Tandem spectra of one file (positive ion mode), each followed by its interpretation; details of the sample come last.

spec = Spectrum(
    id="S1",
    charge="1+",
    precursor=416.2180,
    data=[(86.0956, 4), (116.0694, 24, "C5H10NO2+"), (126.0899, 48, "C7H12NO+"), (127.0924, 6), (130.0685, 3), (154.0856, 100, "C8H12NO2+"), (155.0886, 8), (182.1225, 6), (244.1299, 4), (273.1622, 18, "C21H21+ loss of CH9N3O5"), (284.1025, 3), (301.1564, 58, "C20H19N3+•"), (302.1595, 6), (319.1977, 4), (385.2511, 3), (391.0927, 7), (399.7306, 3), (414.1655, 4), (414.2218, 7), (416.2198, 28, "C22H30N3O5+ precursor")]
)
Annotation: Ion C22H30N3O5+, likely [M+H]+ of C22H29N3O5; structure open. Observed at 222 s.

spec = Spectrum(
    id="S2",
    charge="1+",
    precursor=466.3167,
    data=[(133.0940, 8), (139.0511, 13), (159.1189, 16), (161.1358, 8), (173.1335, 9), (175.1107, 8, "C12H15O+"), (199.1463, 13, "C15H19+"), (209.1647, 15), (325.2598, 12), (327.2703, 10), (337.2552, 34, "C17H37O6+ loss of C9H7N"), (345.1447, 14), (355.2731, 14), (412.2833, 72, "C26H38NO3+ loss of 3 H2O"), (413.2809, 16), (413.3182, 8), (430.2955, 100, "C26H40NO4+ loss of 2 H2O"), (431.3032, 13, "C26H41NO4+•"), (448.3059, 20, "C26H42NO5+ loss of H2O"), (463.2700, 13), (464.2679, 14), (464.3129, 11)]
)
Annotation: Ion formula C26H44NO6+; adduct and structure open. Likely class: Steroids and steroid derivatives. Observed at 263 s.

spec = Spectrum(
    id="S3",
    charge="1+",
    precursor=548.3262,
    data=[(86.0922, 5), (133.0975, 5), (159.1156, 5, "C12H15+"), (199.1510, 6, "C12H23S+"), (213.1612, 11), (227.1791, 10, "C17H23+"), (228.1803, 6), (241.1966, 7, "C15H29S+"), (255.2090, 6, "C19H27+"), (303.2293, 5, "C20H31O2+"), (397.2580, 8), (397.3115, 100, "C24H45O2S+ loss of C3H5NO6"), (398.3094, 35, "C23H44NO2S+ loss of C4H6O6"), (413.3071, 13, "C24H45O3S+ loss of C3H5NO5"), (415.3214, 85, "C24H47O3S+ loss of C3H3NO5"), (416.3308, 18), (450.3568, 46, "C27H48NO4+ loss of H2O4S"), (451.3686, 8), (453.3059, 6), (455.3212, 18, "C25H45NO6+•"), (545.3106, 10), (546.3592, 10)]
)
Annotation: Ion formula C27H50NO8S+; adduct and structure open. Likely class: Steroids and steroid derivatives. Observed at 347 s.

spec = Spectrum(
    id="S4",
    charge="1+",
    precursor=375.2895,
    data=[(99.0415, 7), (119.0852, 12, "C9H11+"), (135.1188, 11), (145.1015, 10, "C11H13+"), (147.1158, 10, "C11H15+"), (149.1318, 16, "C11H17+"), (161.1341, 18), (162.1366, 7), (175.1492, 8), (176.1600, 10), (197.1346, 7), (201.1623, 9, "C15H21+ loss of C9H18O3"), (203.1775, 7, "C15H23+ loss of C9H16O3"), (235.1701, 7), (243.2166, 7), (275.1964, 10), (277.2105, 7), (291.2004, 8), (357.2404, 9), (357.2791, 100, "C24H37O2+ loss of H2O"), (358.2822, 16), (375.2855, 9, "C24H39O3+ precursor")]
)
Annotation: Ion formula C24H39O3+; adduct and structure open. Likely class: Steroids and steroid derivatives. Observed at 399 s.

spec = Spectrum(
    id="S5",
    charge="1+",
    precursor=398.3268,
    data=[(85.0267, 23), (86.0289, 2), (121.0982, 1), (123.1154, 2, "C9H15+"), (132.1023, 1), (135.1193, 1), (144.1023, 3), (162.1401, 1), (177.1653, 1), (237.2220, 3), (241.1450, 1), (296.2903, 2), (315.1925, 1), (325.0707, 1), (332.2253, 1), (339.2505, 4, "C20H35O4+ loss of C3H9N"), (340.2580, 1), (343.2630, 1), (365.2821, 1), (387.7769, 1), (396.3182, 1), (398.3263, 100, "C23H44NO4+ precursor")]
)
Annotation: [M+H]+ of CAR 16:1, C23H43NO4 (rule-based lipid annotation). Observed at 444 s.

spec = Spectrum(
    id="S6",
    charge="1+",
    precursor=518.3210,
    data=[(86.0945, 8), (104.1046, 12), (105.1051, 2), (125.0000, 7), (146.9808, 31, "C2H5NaO4P+"), (173.1313, 2, "C13H17+"), (184.0727, 41), (185.0785, 10), (189.1255, 2, "C13H17O+"), (313.2734, 31, "C19H37O3+"), (314.2766, 5), (337.2749, 3), (363.2646, 2, "C19H40O4P+ loss of C5H10NNaO3"), (459.2470, 19, "C21H41NaO7P+ loss of C3H9N"), (460.2563, 6), (502.3318, 2), (515.2656, 3), (515.2971, 7), (515.3312, 5), (515.3701, 3), (515.8170, 5), (518.3198, 100, "C24H50NNaO7P+ precursor")]
)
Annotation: Ion formula C24H50NNaO7P+; adduct and structure open. Likely class: Glycerophospholipids. Observed at 446 s.

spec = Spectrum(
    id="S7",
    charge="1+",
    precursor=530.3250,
    data=[(81.0678, 2), (93.0655, 2), (95.0813, 2), (99.0781, 2), (104.1064, 3, "C5H14NO+"), (161.1335, 2), (173.1303, 2), (174.1388, 2), (184.0737, 3), (202.1789, 3, "C11H24NO2+"), (216.0583, 4), (315.2661, 4, "C22H35O+"), (337.2721, 3, "C21H37O3+ loss of C6H12NO4P"), (389.3051, 41, "C25H41O3+ loss of C2H8NO4P"), (390.3095, 12), (433.0955, 2), (512.3197, 14), (513.3122, 3), (527.3267, 5), (527.3796, 3), (528.3357, 4), (530.3233, 100, "C27H49NO7P+ precursor")]
)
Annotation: Ion formula C27H49NO7P+; adduct and structure open. Likely class: Glycerophospholipids. Observed at 473 s.

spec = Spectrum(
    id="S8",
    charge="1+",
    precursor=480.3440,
    data=[(86.0938, 3), (104.1054, 18), (105.1084, 1), (124.9988, 9, "C2H6O4P+"), (155.0118, 1), (165.0894, 1, "C10H13O2+"), (166.0609, 2), (181.0237, 4), (184.0735, 21, "C5H15NO4P+"), (216.0607, 1), (240.0984, 4, "C8H19NO5P+"), (241.1028, 2), (308.2904, 1), (313.2728, 7, "C19H37O3+ loss of C5H14NO3P"), (339.2908, 8), (340.2927, 2), (441.2978, 1), (443.3539, 1), (461.3292, 1), (462.3062, 2), (478.3228, 1), (480.3448, 100, "C24H51NO6P+ precursor")]
)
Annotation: Ion C24H51NO6P+, likely [M+H]+ of C24H50NO6P; structure open. Likely class: Glycerophospholipids. Observed at 474 s.

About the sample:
Organism: Mus musculus
Instrument: maXis
Preparation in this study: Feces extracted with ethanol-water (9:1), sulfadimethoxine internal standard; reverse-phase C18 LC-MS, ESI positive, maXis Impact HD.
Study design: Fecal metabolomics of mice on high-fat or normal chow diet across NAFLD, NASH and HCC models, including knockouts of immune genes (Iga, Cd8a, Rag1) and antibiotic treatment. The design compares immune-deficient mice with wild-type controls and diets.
Run details: treatment: high-fat diet; time: 6 months; strain: C57Bl/6; extract: ethanol-water (9:1); method: reverse phase C18, ESI positive, maXis Impact HD; genotype: Cd8a knockout; antibiotics: none; material: feces; health: NASH, obesity, CD8KO
Title: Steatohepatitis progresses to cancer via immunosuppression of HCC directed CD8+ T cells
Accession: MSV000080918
